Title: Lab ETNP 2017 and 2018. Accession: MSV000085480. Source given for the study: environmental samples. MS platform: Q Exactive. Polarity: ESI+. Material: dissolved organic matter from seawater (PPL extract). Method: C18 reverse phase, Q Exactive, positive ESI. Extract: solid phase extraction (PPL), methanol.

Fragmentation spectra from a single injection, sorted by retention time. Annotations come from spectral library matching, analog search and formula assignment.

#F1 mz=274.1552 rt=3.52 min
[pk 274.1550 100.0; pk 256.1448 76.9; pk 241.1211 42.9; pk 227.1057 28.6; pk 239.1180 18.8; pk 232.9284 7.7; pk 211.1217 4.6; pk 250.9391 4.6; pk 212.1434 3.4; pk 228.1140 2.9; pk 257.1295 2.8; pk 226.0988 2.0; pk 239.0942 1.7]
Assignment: C15H20N3O2+; most likely C15H19N3O2 as [M+H]+. No structure assigned. Confidence 0.87.
Peak formulas, by exact mass: 274.1550 C15H20N3O2+ precursor; 256.1448 C15H18N3O+; 241.1211 C14H15N3O+•; 239.1180 C15H15N2O+; 227.1057 C13H13N3O+•

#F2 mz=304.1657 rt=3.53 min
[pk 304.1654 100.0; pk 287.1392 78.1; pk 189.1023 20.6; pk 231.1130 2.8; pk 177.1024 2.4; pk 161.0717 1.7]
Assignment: Ion formula C16H22N3O3+; adduct and structure open. Confidence 0.97.
Peak formulas, by exact mass: 304.1654 C16H22N3O3+ precursor; 287.1392 C16H19N2O3+; 189.1023 C11H13N2O+

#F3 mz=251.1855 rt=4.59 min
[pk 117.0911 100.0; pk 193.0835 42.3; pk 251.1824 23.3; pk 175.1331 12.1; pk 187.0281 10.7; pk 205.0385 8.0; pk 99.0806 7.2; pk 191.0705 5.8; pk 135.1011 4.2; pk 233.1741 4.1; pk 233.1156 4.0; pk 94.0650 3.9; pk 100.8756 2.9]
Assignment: C12H27O5+; most likely C12H26O5 as [M+H]+. No structure assigned. Class: Organooxygen compounds. Confidence 0.98.
Chance of each structure for C12H26O5 [M+H]+: 0.45 Tetrapropylene glycol, CC(O)COC(C)COC(C)COC(C)CO; 0.08 CC(O)COC(C)COCC(C)OCC(C)O; 0.07 CC(O)COCC(C)OC(C)COCC(C)O; 0.05 1-[2-[2-(2-hydroxypropoxy)propoxy]propoxy]propan-2-ol, CC(O)COCC(C)OCC(C)OCC(C)O; 0.03 CC(CO)OC(C)COCC(C)OC(C)CO (in silico); 0.32 something else
Peak formulas, by exact mass: 233.1741 C12H25O4+; 175.1331 C9H19O3+; 135.1011 C6H15O3+; 117.0911 C6H13O2+; 99.0806 C6H11O+

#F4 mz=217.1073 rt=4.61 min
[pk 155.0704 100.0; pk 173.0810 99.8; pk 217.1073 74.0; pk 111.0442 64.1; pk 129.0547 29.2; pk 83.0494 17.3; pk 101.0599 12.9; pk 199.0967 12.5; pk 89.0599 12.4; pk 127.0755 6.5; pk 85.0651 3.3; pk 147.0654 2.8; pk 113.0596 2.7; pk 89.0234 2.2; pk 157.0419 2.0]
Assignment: Ion formula C10H17O5+; adduct and structure open. Confidence 0.99.
Peak formulas, by exact mass: 217.1073 C10H17O5+ precursor; 199.0967 C10H15O4+; 173.0810 C8H13O4+; 155.0704 C8H11O3+; 129.0547 C6H9O3+; 127.0755 C7H11O2+; 111.0442 C6H7O2+; 101.0599 C5H9O2+; 89.0599 C4H9O2+; 83.0494 C5H7O+

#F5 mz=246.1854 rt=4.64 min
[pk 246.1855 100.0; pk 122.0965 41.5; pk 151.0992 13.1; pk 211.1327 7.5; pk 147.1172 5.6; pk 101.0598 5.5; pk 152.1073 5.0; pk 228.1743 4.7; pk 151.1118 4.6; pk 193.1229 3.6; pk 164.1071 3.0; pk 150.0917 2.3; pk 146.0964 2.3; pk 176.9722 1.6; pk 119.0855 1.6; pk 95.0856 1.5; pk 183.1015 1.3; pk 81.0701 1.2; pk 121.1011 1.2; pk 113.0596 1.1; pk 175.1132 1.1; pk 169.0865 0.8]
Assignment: Ion formula C16H24NO+; adduct and structure open. Confidence 0.95.
Peak formulas, by exact mass: 246.1855 C16H24NO+ precursor; 228.1743 C16H22N+; 164.1071 C10H14NO+; 152.1073 C9H14NO+; 151.1118 C10H15O+; 151.0992 C9H13NO+•; 150.0917 C9H12NO+; 147.1172 C11H15+; 146.0964 C10H12N+; 122.0965 C8H12N+

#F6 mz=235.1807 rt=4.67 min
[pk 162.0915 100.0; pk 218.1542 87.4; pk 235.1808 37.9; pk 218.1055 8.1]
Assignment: C14H23N2O+; most likely C14H22N2O as [M+H]+. No structure assigned. Confidence 0.72.
Peak formulas, by exact mass: 235.1808 C14H23N2O+ precursor; 218.1542 C14H20NO+; 162.0915 C10H12NO+

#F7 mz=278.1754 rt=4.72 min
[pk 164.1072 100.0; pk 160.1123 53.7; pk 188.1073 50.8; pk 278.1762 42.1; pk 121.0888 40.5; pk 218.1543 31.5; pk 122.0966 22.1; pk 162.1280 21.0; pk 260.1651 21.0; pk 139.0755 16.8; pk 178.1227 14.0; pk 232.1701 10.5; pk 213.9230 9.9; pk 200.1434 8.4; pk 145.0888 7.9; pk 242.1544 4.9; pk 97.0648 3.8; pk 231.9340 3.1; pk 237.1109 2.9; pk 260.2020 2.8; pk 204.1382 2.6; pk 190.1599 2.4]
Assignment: C16H24NO3+; most likely C16H23NO3 as [M+H]+. No structure assigned. Confidence 0.85.
Peak formulas, by exact mass: 278.1762 C16H24NO3+ precursor; 260.1651 C16H22NO2+; 242.1544 C16H20NO+; 232.1701 C15H22NO+; 218.1543 C14H20NO+; 200.1434 C14H18N+; 188.1073 C12H14NO+; 178.1227 C11H16NO+; 164.1072 C10H14NO+; 162.1280 C11H16N+; 160.1123 C11H14N+; 139.0755 C8H11O2+; 122.0966 C8H12N+; 121.0888 C8H11N+•

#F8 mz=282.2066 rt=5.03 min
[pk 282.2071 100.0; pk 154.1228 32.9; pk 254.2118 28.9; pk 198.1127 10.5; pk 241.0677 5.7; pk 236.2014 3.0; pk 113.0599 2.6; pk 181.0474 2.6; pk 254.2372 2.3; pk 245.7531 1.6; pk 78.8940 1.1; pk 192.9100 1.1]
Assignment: C16H28NO3+; most likely C16H27NO3 as [M+H]+. No structure assigned. Confidence 0.77.
Peak formulas, by exact mass: 282.2071 C16H28NO3+ precursor; 254.2118 C15H28NO2+; 236.2014 C15H26NO+; 198.1127 C10H16NO3+; 154.1228 C9H16NO+; 113.0599 C6H9O2+

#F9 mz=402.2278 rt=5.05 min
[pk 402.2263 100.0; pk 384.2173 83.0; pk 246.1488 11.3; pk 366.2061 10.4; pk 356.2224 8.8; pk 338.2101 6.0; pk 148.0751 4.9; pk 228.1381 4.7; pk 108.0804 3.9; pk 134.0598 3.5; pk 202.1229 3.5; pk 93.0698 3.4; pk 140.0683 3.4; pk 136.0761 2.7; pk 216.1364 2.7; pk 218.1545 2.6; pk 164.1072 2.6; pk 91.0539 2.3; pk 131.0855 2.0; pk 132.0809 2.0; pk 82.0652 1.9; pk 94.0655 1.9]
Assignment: [M+H]+ of C23H31NO5; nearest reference C=CC1=CC2C3OC4(CCC(O4)C(C)CC(=O)C3O)CC(O)C3=NCCC32CC1, or a close isomer.
Peak formulas, by exact mass: 402.2263 C23H32NO5+ precursor; 384.2173 C23H30NO4+; 366.2061 C23H28NO3+; 356.2224 C22H30NO3+; 246.1488 C15H20NO2+; 228.1381 C15H18NO+; 218.1545 C14H20NO+; 202.1229 C13H16NO+; 164.1072 C10H14NO+; 148.0751 C9H10NO+; 136.0761 C8H10NO+; 134.0598 C8H8NO+; 132.0809 C9H10N+; 131.0855 C10H11+; 108.0804 C7H10N+; 94.0655 C6H8N+; 93.0698 C7H9+; 91.0539 C7H7+; 82.0652 C5H8N+

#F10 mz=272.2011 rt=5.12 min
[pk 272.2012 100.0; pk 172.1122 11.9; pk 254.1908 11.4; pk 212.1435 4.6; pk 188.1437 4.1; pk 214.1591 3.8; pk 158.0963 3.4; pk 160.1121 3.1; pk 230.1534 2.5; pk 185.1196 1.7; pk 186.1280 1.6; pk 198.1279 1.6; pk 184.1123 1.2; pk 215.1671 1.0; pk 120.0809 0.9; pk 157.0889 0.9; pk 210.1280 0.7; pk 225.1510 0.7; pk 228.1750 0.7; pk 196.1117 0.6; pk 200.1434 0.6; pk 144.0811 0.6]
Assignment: C18H26NO+; most likely C18H25NO as [M+H]+. No structure assigned. Confidence 0.93.
Peak formulas, by exact mass: 272.2012 C18H26NO+ precursor; 254.1908 C18H24N+; 230.1534 C15H20NO+; 228.1750 C16H22N+; 214.1591 C15H20N+; 212.1435 C15H18N+; 210.1280 C15H16N+; 200.1434 C14H18N+; 198.1279 C14H16N+; 188.1437 C13H18N+; 186.1280 C13H16N+; 185.1196 C13H15N+•; 184.1123 C13H14N+; 172.1122 C12H14N+; 160.1121 C11H14N+; 158.0963 C11H12N+; 144.0811 C10H10N+; 120.0809 C8H10N+

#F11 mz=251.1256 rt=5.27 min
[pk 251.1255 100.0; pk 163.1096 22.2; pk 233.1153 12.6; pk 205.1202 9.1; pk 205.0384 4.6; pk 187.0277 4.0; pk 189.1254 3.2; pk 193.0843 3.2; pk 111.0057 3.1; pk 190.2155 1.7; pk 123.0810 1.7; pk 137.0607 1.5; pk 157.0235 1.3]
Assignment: C12H20NaO4+; most likely C12H20O4 as [M+Na]+. No structure assigned. Confidence 0.98.
Peak formulas, by exact mass: 251.1255 C12H20NaO4+ precursor; 233.1153 C12H18NaO3+; 205.1202 C11H18NaO2+; 193.0843 C9H14NaO3+; 189.1254 C11H18NaO+; 163.1096 C9H16NaO+; 137.0607 C8H9O2+; 123.0810 C8H11O+; 111.0057 C3H4NaO3+

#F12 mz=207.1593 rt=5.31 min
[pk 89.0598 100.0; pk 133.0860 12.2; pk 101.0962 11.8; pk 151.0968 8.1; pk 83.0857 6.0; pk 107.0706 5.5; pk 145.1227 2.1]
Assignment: Best structure, with high confidence: Triethylene glycol monobutyl ether, CCCCOCCOCCOCCO (C10H22O4, [M+H]+). Class: Organooxygen compounds. Confidence 0.98.
Chance of each structure for C10H22O4 [M+H]+: 0.98 Triethylene glycol monobutyl ether, CCCCOCCOCCOCCO; 0.02 something else
Peak formulas, by exact mass: 151.0968 C6H15O4+ (piece *OCCOCCOCCO); 133.0860 C6H13O3+ (piece *CCOCCOCCO); 107.0706 C4H11O3+ (piece *OCCOCCO); 101.0962 C6H13O+ (piece *CCOCCCC); 89.0598 C4H9O2+ (piece *CCOCCO); 83.0857 C6H11+

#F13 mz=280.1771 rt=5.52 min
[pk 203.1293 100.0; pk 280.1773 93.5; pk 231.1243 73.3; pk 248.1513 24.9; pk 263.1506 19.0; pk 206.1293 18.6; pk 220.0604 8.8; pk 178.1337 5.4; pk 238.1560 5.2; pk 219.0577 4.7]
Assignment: C13H22N5O2+; most likely C13H21N5O2 as [M+H]+. No structure assigned. Confidence 0.93.
Peak formulas, by exact mass: 280.1773 C13H22N5O2+ precursor; 263.1506 C13H19N4O2+; 248.1513 C12H18N5O+; 238.1560 C12H20N3O2+; 231.1243 C12H15N4O+; 206.1293 C11H16N3O+; 203.1293 C11H15N4+; 178.1337 C10H16N3+

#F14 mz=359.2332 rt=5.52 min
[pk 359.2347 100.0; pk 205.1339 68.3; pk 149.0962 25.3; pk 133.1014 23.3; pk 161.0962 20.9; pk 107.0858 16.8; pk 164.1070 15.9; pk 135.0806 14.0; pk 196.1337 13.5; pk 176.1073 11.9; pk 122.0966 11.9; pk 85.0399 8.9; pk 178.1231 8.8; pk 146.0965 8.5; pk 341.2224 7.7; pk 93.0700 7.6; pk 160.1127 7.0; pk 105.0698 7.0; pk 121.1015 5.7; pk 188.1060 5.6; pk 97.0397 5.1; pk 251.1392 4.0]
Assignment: Ion formula C21H31N2O3+; adduct and structure open. Confidence 0.93.
Peak formulas, by exact mass: 359.2347 C21H31N2O3+ precursor; 341.2224 C21H29N2O2+; 251.1392 C13H19N2O3+; 205.1339 C12H17N2O+; 196.1337 C11H18NO2+; 178.1231 C11H16NO+; 176.1073 C11H14NO+; 164.1070 C10H14NO+; 161.0962 C11H13O+; 160.1127 C11H14N+; 149.0962 C10H13O+; 146.0965 C10H12N+; 135.0806 C9H11O+; 133.1014 C10H13+; 122.0966 C8H12N+; 121.1015 C9H13+; 107.0858 C8H11+; 105.0698 C8H9+; 97.0397 C4H5N2O+; 93.0700 C7H9+; 85.0399 C3H5N2O+

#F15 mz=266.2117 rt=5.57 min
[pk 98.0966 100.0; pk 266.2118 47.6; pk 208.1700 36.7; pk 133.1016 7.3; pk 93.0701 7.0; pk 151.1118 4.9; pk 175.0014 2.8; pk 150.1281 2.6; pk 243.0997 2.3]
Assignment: Ion formula C16H28NO2+; adduct and structure open. Confidence 0.99.
Peak formulas, by exact mass: 266.2118 C16H28NO2+ precursor; 208.1700 C13H22NO+; 151.1118 C10H15O+; 133.1016 C10H13+; 98.0966 C6H12N+; 93.0701 C7H9+

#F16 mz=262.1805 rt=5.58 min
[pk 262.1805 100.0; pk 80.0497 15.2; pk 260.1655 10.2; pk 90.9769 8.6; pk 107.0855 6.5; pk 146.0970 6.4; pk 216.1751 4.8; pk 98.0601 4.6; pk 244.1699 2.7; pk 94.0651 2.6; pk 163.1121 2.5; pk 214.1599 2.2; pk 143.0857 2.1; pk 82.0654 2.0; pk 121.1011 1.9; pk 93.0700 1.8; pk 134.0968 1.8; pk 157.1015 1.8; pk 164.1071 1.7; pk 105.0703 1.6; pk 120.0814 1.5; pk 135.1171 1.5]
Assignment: Ion formula C16H24NO2+; adduct and structure open. Confidence 0.99.
Peak formulas, by exact mass: 262.1805 C16H24NO2+ precursor; 244.1699 C16H22NO+; 216.1751 C15H22N+; 214.1599 C15H20N+; 164.1071 C10H14NO+; 163.1121 C11H15O+; 157.1015 C12H13+; 146.0970 C10H12N+; 143.0857 C11H11+; 135.1171 C10H15+; 134.0968 C9H12N+; 121.1011 C9H13+; 120.0814 C8H10N+; 107.0855 C8H11+; 105.0703 C8H9+; 98.0601 C5H8NO+; 94.0651 C6H8N+; 93.0700 C7H9+; 82.0654 C5H8N+; 80.0497 C5H6N+

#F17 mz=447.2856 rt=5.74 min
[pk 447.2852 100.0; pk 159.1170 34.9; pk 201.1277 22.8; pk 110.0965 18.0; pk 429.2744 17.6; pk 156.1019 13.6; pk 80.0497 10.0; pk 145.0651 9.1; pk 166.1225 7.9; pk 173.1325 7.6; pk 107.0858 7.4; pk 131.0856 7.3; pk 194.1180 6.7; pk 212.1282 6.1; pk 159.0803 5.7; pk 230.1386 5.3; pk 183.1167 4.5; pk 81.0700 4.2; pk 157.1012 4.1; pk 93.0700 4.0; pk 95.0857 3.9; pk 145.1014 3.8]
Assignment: Ion formula C25H39N2O5+; adduct and structure open. Confidence 0.94.
Peak formulas, by exact mass: 447.2852 C25H39N2O5+ precursor; 429.2744 C25H37N2O4+; 230.1386 C11H20NO4+; 212.1282 C11H18NO3+; 201.1277 C14H17O+; 194.1180 C11H16NO2+; 183.1167 C14H15+; 173.1325 C13H17+; 166.1225 C10H16NO+; 159.1170 C12H15+; 159.0803 C11H11O+; 157.1012 C12H13+; 156.1019 C8H14NO2+; 145.1014 C11H13+; 145.0651 C10H9O+; 131.0856 C10H11+; 110.0965 C7H12N+; 107.0858 C8H11+; 95.0857 C7H11+; 93.0700 C7H9+; 81.0700 C6H9+; 80.0497 C5H6N+

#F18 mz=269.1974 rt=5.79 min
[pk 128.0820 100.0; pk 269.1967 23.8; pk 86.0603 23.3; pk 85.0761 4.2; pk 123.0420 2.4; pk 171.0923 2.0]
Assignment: Tentative composition C13H25N4O2+. Confidence 0.56.
Peak formulas, by exact mass: 269.1967 C13H25N4O2+ precursor; 128.0820 C5H10N3O+; 86.0603 C4H8NO+; 85.0761 C4H9N2+

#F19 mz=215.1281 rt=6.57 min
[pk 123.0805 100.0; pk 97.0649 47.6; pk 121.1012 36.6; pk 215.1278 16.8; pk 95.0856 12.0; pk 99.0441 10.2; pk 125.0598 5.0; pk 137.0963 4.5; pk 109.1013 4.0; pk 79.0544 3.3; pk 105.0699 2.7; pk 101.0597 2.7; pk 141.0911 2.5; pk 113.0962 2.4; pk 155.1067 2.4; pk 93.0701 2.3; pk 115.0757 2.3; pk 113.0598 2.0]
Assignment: Ion formula C11H19O4+; adduct and structure open. Confidence 1.00.
Peak formulas, by exact mass: 215.1278 C11H19O4+ precursor; 137.0963 C9H13O+; 125.0598 C7H9O2+; 123.0805 C8H11O+; 121.1012 C9H13+; 109.1013 C8H13+; 99.0441 C5H7O2+; 97.0649 C6H9O+; 95.0856 C7H11+

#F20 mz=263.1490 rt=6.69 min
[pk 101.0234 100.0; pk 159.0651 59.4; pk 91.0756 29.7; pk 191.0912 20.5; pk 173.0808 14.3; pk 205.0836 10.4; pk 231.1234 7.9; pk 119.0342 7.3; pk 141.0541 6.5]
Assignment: Ion formula C12H23O6+; adduct and structure open. Confidence 1.00.
Peak formulas, by exact mass: 231.1234 C11H19O5+; 191.0912 C8H15O5+; 173.0808 C8H13O4+; 159.0651 C7H11O4+; 141.0541 C7H9O3+; 119.0342 C4H7O4+; 101.0234 C4H5O3+; 91.0756 C4H11O2+

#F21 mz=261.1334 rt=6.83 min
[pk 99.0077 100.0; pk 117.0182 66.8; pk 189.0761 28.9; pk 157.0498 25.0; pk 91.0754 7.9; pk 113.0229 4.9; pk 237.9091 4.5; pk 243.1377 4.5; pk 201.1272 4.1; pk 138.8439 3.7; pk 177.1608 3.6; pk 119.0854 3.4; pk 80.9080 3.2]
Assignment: C12H21O6+; most likely C12H20O6 as [M+H]+. No structure assigned. Confidence 0.91.
Peak formulas, by exact mass: 189.0761 C8H13O5+; 157.0498 C7H9O4+; 117.0182 C4H5O4+; 113.0229 C5H5O3+; 99.0077 C4H3O3+; 91.0754 C4H11O2+

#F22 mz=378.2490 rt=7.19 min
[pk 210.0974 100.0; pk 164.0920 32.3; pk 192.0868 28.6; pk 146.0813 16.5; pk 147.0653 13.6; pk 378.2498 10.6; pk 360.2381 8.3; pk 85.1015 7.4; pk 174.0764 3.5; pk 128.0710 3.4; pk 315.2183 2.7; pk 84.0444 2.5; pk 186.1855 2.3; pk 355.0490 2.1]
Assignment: Ion formula C18H36NO7+; adduct and structure open. Confidence 0.99.
Peak formulas, by exact mass: 378.2498 C18H36NO7+ precursor; 360.2381 C18H34NO6+; 210.0974 C7H16NO6+; 192.0868 C7H14NO5+; 164.0920 C6H14NO4+; 147.0653 C6H11O4+; 146.0813 C6H12NO3+; 85.1015 C6H13+

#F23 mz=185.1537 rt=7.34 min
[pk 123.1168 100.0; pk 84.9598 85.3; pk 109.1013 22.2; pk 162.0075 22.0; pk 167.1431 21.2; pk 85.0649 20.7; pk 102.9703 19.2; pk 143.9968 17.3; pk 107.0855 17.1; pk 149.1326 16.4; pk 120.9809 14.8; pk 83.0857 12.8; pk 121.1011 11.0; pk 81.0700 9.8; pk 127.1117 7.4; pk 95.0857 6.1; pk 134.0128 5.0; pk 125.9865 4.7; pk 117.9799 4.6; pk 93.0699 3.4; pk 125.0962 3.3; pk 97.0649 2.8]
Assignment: C11H21O2+; most likely C11H20O2 as [M+H]+. No structure assigned. Confidence 0.96.
Chance of each structure for C11H20O2 [M+H]+: 0.06 delta-Undecalactone, CCCCCCC1CCCC(=O)O1; 0.05 1-(2-hydroxy-2,6,6-trimethylcyclohexyl)ethanone, CC(=O)C1C(C)(C)CCCC1(C)O; 0.89 something else
Peak formulas, by exact mass: 167.1431 C11H19O+; 149.1326 C11H17+; 127.1117 C8H15O+; 123.1168 C9H15+; 121.1011 C9H13+; 109.1013 C8H13+; 107.0855 C8H11+; 95.0857 C7H11+; 85.0649 C5H9O+; 83.0857 C6H11+; 81.0700 C6H9+

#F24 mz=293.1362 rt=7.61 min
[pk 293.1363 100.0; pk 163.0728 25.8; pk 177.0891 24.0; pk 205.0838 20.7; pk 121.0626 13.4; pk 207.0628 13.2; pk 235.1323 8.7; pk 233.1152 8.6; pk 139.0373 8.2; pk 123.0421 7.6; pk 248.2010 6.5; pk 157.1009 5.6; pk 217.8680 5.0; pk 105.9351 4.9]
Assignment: C14H22NaO5+; most likely C14H22O5 as [M+Na]+. No structure assigned. Confidence 0.90.
Peak formulas, by exact mass: 293.1363 C14H22NaO5+ precursor; 235.1323 C14H19O3+; 233.1152 C12H18NaO3+; 207.0628 C9H12NaO4+; 205.0838 C10H14NaO3+; 177.0891 C9H14NaO2+; 163.0728 C8H12NaO2+; 157.1009 C12H13+; 139.0373 C5H8NaO3+; 123.0421 C5H8NaO2+; 121.0626 C6H10NaO+

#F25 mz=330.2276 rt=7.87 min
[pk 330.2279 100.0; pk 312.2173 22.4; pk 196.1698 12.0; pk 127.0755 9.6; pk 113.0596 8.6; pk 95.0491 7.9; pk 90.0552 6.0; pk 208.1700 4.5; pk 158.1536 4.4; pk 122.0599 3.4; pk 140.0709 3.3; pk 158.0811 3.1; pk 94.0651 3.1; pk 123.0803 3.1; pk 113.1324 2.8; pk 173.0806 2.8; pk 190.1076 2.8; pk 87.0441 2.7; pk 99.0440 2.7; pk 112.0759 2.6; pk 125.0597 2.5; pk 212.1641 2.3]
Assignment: Ion formula C17H32NO5+; adduct and structure open. Confidence 0.98.
Peak formulas, by exact mass: 330.2279 C17H32NO5+ precursor; 312.2173 C17H30NO4+; 212.1641 C12H22NO2+; 208.1700 C13H22NO+; 196.1698 C12H22NO+; 190.1076 C8H16NO4+; 173.0806 C8H13O4+; 158.1536 C9H20NO+; 158.0811 C7H12NO3+; 140.0709 C7H10NO2+; 127.0755 C7H11O2+; 125.0597 C7H9O2+; 123.0803 C8H11O+; 122.0599 C7H8NO+; 113.1324 C8H17+; 113.0596 C6H9O2+; 112.0759 C6H10NO+; 99.0440 C5H7O2+; 95.0491 C6H7O+; 94.0651 C6H8N+; 90.0552 C3H8NO2+; 87.0441 C4H7O2+
